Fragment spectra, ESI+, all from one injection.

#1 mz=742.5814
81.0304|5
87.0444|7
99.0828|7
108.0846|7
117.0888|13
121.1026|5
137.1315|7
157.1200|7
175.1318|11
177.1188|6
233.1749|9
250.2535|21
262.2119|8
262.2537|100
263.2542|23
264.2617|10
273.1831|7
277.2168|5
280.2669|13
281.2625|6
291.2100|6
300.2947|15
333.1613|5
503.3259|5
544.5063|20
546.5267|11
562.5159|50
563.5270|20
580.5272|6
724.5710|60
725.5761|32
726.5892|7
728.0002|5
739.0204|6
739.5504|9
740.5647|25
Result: Likely formula C42H79NO9 ([M+H]+, ion C42H80NO9+). Likely class: Sphingolipids. Confidence 0.96. Retention time: 9.0 min.
Peak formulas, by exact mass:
  725.5761: C42H79NO8+•
  724.5710: C42H78NO8+ loss of H2O
  580.5272: C36H70NO4+
  546.5267: C36H68NO2+
  291.2100: C22H27+
  277.2168: C18H29O2+
  262.2537: C18H32N+
  250.2535: C17H32N+
  233.1749: C12H25O4+
  137.1315: C10H17+
  87.0444: C4H7O2+

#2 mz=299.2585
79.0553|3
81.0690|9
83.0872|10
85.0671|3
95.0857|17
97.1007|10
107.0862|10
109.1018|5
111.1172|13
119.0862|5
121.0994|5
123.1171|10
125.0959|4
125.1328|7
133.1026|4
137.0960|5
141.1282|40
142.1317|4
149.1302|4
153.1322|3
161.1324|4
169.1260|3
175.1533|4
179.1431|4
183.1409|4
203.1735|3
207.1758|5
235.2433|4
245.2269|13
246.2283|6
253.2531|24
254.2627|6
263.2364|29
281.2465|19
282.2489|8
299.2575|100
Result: The ion is C18H35O3+. Confidence 1.00. Retention time: 6.5 min.
Peak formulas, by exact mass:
  299.2575: C18H35O3+ precursor
  281.2465: C18H33O2+ loss of H2O
  263.2364: C18H31O+ loss of 2 H2O
  253.2531: C17H33O+ loss of CH2O2
  245.2269: C18H29+ loss of 3 H2O
  235.2433: C17H31+ loss of CH2O2 + H2O
  161.1324: C12H17+
  141.1282: C9H17O+
  137.0960: C9H13O+
  125.1328: C9H17+
  125.0959: C8H13O+
  123.1171: C9H15+
  119.0862: C9H11+
  111.1172: C8H15+
  109.1018: C8H13+
  107.0862: C8H11+
  97.1007: C7H13+
  95.0857: C7H11+
  81.0690: C6H9+

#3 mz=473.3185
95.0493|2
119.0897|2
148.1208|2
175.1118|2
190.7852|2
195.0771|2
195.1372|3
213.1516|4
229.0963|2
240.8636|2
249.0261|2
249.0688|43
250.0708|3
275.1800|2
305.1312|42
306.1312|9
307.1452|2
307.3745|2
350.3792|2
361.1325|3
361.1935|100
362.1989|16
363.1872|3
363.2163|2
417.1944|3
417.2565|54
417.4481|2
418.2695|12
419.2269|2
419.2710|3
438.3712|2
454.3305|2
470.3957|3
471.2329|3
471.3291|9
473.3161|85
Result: Likely formula C29H45O3P ([M+H]+, ion C29H46O3P+). Likely class: Benzene and substituted derivatives. Confidence 0.91. Retention time: 8.3 min.
Peak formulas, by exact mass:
  473.3161: C29H46O3P+ precursor
  417.2565: C25H38O3P+ loss of C4H8
  361.1935: C21H30O3P+
  305.1312: C17H22O3P+
Structure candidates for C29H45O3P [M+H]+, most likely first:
  CC(C)(C)c1ccc(OP(C)(=O)Oc2ccc(C(C)(C)C)cc2C(C)(C)C)c(C(C)(C)C)c1, p=0.25
  bis(2,4-ditert-butylphenyl) methyl phosphite, COP(Oc1ccc(C(C)(C)C)cc1C(C)(C)C)Oc1ccc(C(C)(C)C)cc1C(C)(C)C, p=0.14
  Cc1cc(C(C)(C)C)c(OP(O)Oc2ccc(C(C)(C)C)cc2C(C)(C)C)c(C(C)(C)C)c1, p=0.11
  other, p=0.50

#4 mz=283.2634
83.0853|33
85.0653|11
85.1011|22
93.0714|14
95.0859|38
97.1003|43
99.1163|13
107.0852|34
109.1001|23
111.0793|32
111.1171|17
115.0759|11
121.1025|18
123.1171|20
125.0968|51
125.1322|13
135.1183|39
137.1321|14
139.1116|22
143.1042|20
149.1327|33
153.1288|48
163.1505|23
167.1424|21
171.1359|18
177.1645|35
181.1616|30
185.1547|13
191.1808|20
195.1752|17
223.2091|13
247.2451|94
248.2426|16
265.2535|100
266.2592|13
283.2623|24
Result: The ion is C18H35O2+. Confidence 1.00. Retention time: 6.4 min.
Peak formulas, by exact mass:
  283.2623: C18H35O2+ precursor
  265.2535: C18H33O+ loss of H2O
  195.1752: C13H23O+ loss of C5H12O
  185.1547: C11H21O2+ loss of C7H14
  167.1424: C11H19O+
  149.1327: C11H17+
  139.1116: C9H15O+
  137.1321: C10H17+
  125.1322: C9H17+
  125.0968: C8H13O+
  123.1171: C9H15+
  115.0759: C6H11O2+
  111.1171: C8H15+
  107.0852: C8H11+
  99.1163: C7H15+
  97.1003: C7H13+
  95.0859: C7H11+
  85.1011: C6H13+
  85.0653: C5H9O+
  83.0853: C6H11+

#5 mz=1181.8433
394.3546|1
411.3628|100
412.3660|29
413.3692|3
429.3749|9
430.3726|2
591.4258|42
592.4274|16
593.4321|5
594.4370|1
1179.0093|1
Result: The ion is C70H117O14+. Likely class: Steroids and steroid derivatives. Confidence 0.92. Retention time: 7.1 min.
Peak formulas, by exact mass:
  429.3749: C29H49O2+
  411.3628: C29H47O+
Structure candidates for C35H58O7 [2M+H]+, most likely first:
  CCC(CCC(C)C1CCC2C3C(=O)C=C4CC(OC5OC(CO)C(O)C(O)C5O)CCC4(C)C3CCC12C)C(C)C, p=0.30
  other, p=0.70

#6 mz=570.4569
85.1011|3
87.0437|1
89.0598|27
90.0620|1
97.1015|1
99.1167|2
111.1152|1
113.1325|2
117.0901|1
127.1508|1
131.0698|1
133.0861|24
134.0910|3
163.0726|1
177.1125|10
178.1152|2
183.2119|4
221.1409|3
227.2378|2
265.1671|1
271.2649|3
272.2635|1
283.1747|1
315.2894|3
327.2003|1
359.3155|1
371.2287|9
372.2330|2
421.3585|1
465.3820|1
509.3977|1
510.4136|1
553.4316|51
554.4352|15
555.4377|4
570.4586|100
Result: Likely formula C29H60O9 ([M+NH4]+, ion C29H64NO9+). Likely class: Organooxygen compounds. Confidence 0.97. Retention time: 6.7 min.
Peak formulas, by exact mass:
  570.4586: C29H64NO9+ precursor
  553.4316: C29H61O9+ loss of NH3
  371.2287: C16H35O9+
  177.1125: C8H17O4+
  133.0861: C6H13O3+
  99.1167: C7H15+
  89.0598: C4H9O2+
  85.1011: C6H13+
Structure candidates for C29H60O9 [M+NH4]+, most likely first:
  CCCCCCCCCCCCCOCCOCCOCCOCCOCCOCCOCCOCCO, p=0.33
  CC(C)CCCCCCCCCCOCCOCCOCCOCCOCCOCCOCCOCCO, p=0.07
  other, p=0.60

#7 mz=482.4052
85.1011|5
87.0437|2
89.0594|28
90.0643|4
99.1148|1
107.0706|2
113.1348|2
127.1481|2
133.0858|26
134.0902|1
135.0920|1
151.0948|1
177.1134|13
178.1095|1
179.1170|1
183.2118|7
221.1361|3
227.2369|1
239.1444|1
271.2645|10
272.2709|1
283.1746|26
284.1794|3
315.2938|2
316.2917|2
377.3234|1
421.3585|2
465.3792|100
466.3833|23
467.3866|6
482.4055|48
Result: Likely formula C25H52O7 ([M+NH4]+, ion C25H56NO7+). Likely class: Organooxygen compounds. Confidence 0.90. Retention time: 6.8 min.
Peak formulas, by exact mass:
  482.4055: C25H56NO7+ precursor
  465.3792: C25H53O7+ loss of NH3
  283.1746: C12H27O7+
  183.2118: C13H27+
  85.1011: C6H13+
Structure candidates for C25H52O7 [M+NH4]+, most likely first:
  CCCCCCCCCCCCCOCCOCCOCCOCCOCCOCCO, p=0.33
  CC(C)CCCCCCCCCCOCCOCCOCCOCCOCCOCCO, p=0.15
  other, p=0.52

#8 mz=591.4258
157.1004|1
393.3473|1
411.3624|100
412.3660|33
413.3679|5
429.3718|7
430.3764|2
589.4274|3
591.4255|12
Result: Likely formula C35H58O7 ([M+H]+, ion C35H59O7+). Confidence 0.95. Retention time: 7.1 min.
Peak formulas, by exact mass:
  591.4255: C35H59O7+ precursor
  429.3718: C29H49O2+
  411.3624: C29H47O+
Structure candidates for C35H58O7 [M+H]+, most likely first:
  CCC(CCC(C)C1CCC2C3C(=O)C=C4CC(OC5OC(CO)C(O)C(O)C5O)CCC4(C)C3CCC12C)C(C)C, p=0.47
  other, p=0.53

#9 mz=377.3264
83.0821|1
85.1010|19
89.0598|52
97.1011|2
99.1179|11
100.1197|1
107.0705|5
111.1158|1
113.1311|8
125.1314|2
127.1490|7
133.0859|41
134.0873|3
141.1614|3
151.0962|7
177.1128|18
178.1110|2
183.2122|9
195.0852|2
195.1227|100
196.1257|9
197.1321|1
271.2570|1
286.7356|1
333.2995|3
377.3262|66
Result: Likely formula C21H44O5 ([M+H]+, ion C21H45O5+). Likely class: Organooxygen compounds. Confidence 0.99. Retention time: 6.7 min.
Peak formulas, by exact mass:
  377.3262: C21H45O5+ precursor
  195.1227: C8H19O5+
  151.0962: C6H15O4+
  127.1490: C9H19+
  107.0705: C4H11O3+
  85.1010: C6H13+
Structure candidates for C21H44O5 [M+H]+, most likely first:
  2-[2-[2-(2-tridecoxyethoxy)ethoxy]ethoxy]ethanol, CCCCCCCCCCCCCOCCOCCOCCOCCO, p=0.43
  2-[2-[2-[2-(11-methyldodecoxy)ethoxy]ethoxy]ethoxy]ethanol, CC(C)CCCCCCCCCCOCCOCCOCCOCCO, p=0.05
  other, p=0.52

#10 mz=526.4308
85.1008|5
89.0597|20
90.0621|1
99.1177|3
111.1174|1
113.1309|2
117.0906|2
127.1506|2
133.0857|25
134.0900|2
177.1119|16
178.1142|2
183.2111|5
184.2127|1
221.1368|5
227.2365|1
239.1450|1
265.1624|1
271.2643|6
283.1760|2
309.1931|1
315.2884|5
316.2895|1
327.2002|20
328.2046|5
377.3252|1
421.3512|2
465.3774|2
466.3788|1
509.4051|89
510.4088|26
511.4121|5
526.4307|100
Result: Likely formula C27H56O8 ([M+NH4]+, ion C27H60NO8+). Likely class: Organooxygen compounds. Confidence 0.92. Retention time: 6.8 min.
Peak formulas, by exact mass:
  526.4307: C27H60NO8+ precursor
  509.4051: C27H57O8+ loss of NH3
  327.2002: C14H31O8+
  271.2643: C17H35O2+
  183.2111: C13H27+
  85.1008: C6H13+
Structure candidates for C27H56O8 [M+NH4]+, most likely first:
  CCCCCCCCCCCCCOCCOCCOCCOCCOCCOCCOCCO, p=0.23
  CC(C)CCCCCCCCCCOCCOCCOCCOCCOCCOCCOCCO, p=0.16
  other, p=0.61

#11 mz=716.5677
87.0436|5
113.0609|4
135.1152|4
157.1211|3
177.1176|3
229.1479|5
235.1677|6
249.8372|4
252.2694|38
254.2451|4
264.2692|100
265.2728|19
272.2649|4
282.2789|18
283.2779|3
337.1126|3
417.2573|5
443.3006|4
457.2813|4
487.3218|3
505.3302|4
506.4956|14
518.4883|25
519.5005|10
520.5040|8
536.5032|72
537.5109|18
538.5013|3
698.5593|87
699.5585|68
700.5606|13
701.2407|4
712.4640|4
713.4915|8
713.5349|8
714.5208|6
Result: C40H77NO9, [M+H]+: HexCer 34:1;O3 or an isomer (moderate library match). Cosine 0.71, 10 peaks. Retention time: 8.8 min.
Peak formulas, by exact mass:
  698.5593: C40H76NO8+ loss of H2O
  536.5032: C34H66NO3+
  506.4956: C33H64NO2+
  282.2789: C18H36NO+
  264.2692: C18H34N+
  252.2694: C17H34N+

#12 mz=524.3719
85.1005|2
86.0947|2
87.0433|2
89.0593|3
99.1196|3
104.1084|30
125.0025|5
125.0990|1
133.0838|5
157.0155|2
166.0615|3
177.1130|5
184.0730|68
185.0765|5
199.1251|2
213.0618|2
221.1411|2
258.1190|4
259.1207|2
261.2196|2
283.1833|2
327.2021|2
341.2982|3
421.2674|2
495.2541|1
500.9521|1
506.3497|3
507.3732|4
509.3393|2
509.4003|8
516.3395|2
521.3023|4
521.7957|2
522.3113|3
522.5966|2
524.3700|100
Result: [M+H]+ of LPC 18:0, C26H54NO7P (rule-based lipid annotation). Retention time: 6.4 min.
Peak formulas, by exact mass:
  524.3700: C26H55NO7P+ precursor
  184.0730: C5H15NO4P+

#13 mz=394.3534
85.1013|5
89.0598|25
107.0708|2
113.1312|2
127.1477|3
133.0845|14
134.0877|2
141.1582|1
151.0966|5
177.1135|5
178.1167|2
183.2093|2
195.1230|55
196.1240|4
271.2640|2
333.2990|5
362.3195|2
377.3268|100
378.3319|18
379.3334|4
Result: Likely formula C21H44O5 ([M+NH4]+, ion C21H48NO5+). Confidence 0.92. Retention time: 6.8 min.
Peak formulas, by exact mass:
  377.3268: C21H45O5+ loss of NH3
  333.2990: C19H41O4+ loss of C2H7NO
  195.1230: C8H19O5+
  151.0966: C6H15O4+
  85.1013: C6H13+
Structure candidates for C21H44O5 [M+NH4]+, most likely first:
  2-[2-[2-(2-tridecoxyethoxy)ethoxy]ethoxy]ethanol, CCCCCCCCCCCCCOCCOCCOCCOCCO, p=0.26
  2-[2-[2-[2-(11-methyldodecoxy)ethoxy]ethoxy]ethoxy]ethanol, CC(C)CCCCCCCCCCOCCOCCOCCOCCO, p=0.03
  other, p=0.71

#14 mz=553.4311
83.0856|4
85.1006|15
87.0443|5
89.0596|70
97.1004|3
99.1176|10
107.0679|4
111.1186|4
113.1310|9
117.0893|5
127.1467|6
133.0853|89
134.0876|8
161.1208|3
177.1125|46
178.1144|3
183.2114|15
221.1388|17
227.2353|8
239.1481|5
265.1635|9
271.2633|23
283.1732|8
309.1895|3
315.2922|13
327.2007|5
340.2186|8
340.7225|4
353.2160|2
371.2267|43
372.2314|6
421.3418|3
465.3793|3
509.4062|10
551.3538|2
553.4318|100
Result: Likely formula C29H60O9 ([M+H]+, ion C29H61O9+). Likely class: Organooxygen compounds. Confidence 0.97. Retention time: 6.6 min.
Peak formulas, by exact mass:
  553.4318: C29H61O9+ precursor
  509.4062: C27H57O8+ loss of C2H4O
  371.2267: C16H35O9+
  327.2007: C14H31O8+
  271.2633: C17H35O2+
  265.1635: C12H25O6+
  239.1481: C10H23O6+
  221.1388: C10H21O5+
  183.2114: C13H27+
  177.1125: C8H17O4+
  133.0853: C6H13O3+
  99.1176: C7H15+
  89.0596: C4H9O2+
  87.0443: C4H7O2+
  85.1006: C6H13+
  83.0856: C6H11+
Structure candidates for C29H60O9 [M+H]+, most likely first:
  CCCCCCCCCCCCCOCCOCCOCCOCCOCCOCCOCCOCCO, p=0.36
  CC(C)CCCCCCCCCCOCCOCCOCCOCCOCCOCCOCCOCCO, p=0.05
  other, p=0.59

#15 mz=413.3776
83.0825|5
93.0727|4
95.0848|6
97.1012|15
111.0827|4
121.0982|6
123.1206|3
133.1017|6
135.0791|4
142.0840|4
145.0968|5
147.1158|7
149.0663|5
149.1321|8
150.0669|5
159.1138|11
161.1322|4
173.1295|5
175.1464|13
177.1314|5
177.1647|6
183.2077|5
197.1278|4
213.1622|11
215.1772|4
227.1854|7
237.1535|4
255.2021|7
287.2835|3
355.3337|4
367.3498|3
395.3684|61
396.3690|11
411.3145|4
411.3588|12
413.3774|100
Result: The ion is C29H49O+. Likely class: Steroids and steroid derivatives. Confidence 0.99. Retention time: 6.8 min.
Peak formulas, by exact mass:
  413.3774: C29H49O+ precursor
  395.3684: C29H47+ loss of H2O
  177.1647: C13H21+
  161.1322: C12H17+
  149.1321: C11H17+
  133.1017: C10H13+
  97.1012: C7H13+
  95.0848: C7H11+
Structure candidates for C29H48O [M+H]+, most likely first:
  24-Methylenelophenol, C=C(CCC(C)C1CCC2C3=CCC4C(C)C(O)CCC4(C)C3CCC21C)C(C)C, p=0.07
  CCC(CCC(C)C1CCC2C3=CCC4CCCC(O)C4(C)C3CCC21C)=C(C)C, p=0.05
  CC(C)C(CCO)CCC(C)C1CCC2C3=CC=C4CCCCC4(C)C3CCC21C, p=0.04
  C=C(C)C(CC)CCC(C)C1CCC2C3=CCC4CCCC(O)C4(C)C3CCC21C, p=0.04
  other, p=0.80

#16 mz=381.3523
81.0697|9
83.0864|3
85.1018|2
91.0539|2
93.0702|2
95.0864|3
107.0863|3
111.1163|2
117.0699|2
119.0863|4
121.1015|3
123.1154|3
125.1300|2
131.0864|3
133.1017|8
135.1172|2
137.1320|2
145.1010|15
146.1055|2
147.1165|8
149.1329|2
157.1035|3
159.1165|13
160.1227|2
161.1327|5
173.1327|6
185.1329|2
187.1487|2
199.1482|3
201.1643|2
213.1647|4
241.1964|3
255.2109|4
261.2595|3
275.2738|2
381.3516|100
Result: The ion is C28H45+. Confidence 0.97. Retention time: 8.1 min.
Peak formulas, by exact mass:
  381.3516: C28H45+ precursor
  275.2738: C20H35+
  255.2109: C19H27+
  241.1964: C18H25+
  213.1647: C16H21+
  201.1643: C15H21+
  199.1482: C15H19+
  187.1487: C14H19+
  185.1329: C14H17+
  173.1327: C13H17+
  161.1327: C12H17+
  159.1165: C12H15+
  149.1329: C11H17+
  147.1165: C11H15+
  145.1010: C11H13+
  137.1320: C10H17+
  135.1172: C10H15+
  133.1017: C10H13+
  131.0864: C10H11+
  121.1015: C9H13+
  119.0863: C9H11+
  117.0699: C9H9+
  111.1163: C8H15+
  107.0863: C8H11+
  95.0864: C7H11+
  93.0702: C7H9+
  91.0539: C7H7+
  85.1018: C6H13+
  83.0864: C6H11+
  81.0697: C6H9+

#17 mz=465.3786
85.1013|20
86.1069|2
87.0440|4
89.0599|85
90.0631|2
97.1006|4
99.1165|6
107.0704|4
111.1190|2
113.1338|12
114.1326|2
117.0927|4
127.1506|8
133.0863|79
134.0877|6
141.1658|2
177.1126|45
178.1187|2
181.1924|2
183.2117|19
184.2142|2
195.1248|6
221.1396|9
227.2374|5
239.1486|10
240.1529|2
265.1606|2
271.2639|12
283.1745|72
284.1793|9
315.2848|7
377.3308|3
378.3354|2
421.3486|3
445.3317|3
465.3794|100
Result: Likely formula C25H52O7 ([M+H]+, ion C25H53O7+). Confidence 0.99. Retention time: 6.7 min.
Peak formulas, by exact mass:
  465.3794: C25H53O7+ precursor
  283.1745: C12H27O7+
  271.2639: C17H35O2+
  239.1486: C10H23O6+
  227.2374: C15H31O+
  183.2117: C13H27+
  107.0704: C4H11O3+
  99.1165: C7H15+
  97.1006: C7H13+
  87.0440: C4H7O2+
  85.1013: C6H13+
Structure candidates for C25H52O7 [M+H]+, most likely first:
  CCCCCCCCCCCCCOCCOCCOCCOCCOCCOCCO, p=0.34
  CC(C)CCCCCCCCCCOCCOCCOCCOCCOCCOCCO, p=0.13
  other, p=0.53

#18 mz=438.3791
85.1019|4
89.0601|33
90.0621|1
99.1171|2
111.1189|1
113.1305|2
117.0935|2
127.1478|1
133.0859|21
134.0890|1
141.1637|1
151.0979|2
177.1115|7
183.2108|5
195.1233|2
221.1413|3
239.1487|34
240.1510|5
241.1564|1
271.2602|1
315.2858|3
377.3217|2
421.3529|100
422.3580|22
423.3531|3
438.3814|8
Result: Likely formula C23H48O6 ([M+NH4]+, ion C23H52NO6+). Likely class: Organooxygen compounds. Confidence 0.97. Retention time: 6.8 min.
Peak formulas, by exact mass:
  438.3814: C23H52NO6+ precursor
  421.3529: C23H49O6+ loss of NH3
  239.1487: C10H23O6+
  183.2108: C13H27+
Structure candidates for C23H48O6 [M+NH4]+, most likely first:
  2-[2-[2-[2-(2-tridecoxyethoxy)ethoxy]ethoxy]ethoxy]ethanol, CCCCCCCCCCCCCOCCOCCOCCOCCOCCO, p=0.30
  other, p=0.70

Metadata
Organism: Homo sapiens
Instrument: maXis
Preparation in this study: Fecal extraction by standard SOP; Dionex UHPLC with Kinetex C18 column (50x2.1 mm), water/acetonitrile with 0.1% formic acid gradient, 13 min; Bruker maXis Impact HD qTOF, m/z 80-2000, data-dependent MS/MS.
Material: feces
Dataset: Danone fermentation study
Accession: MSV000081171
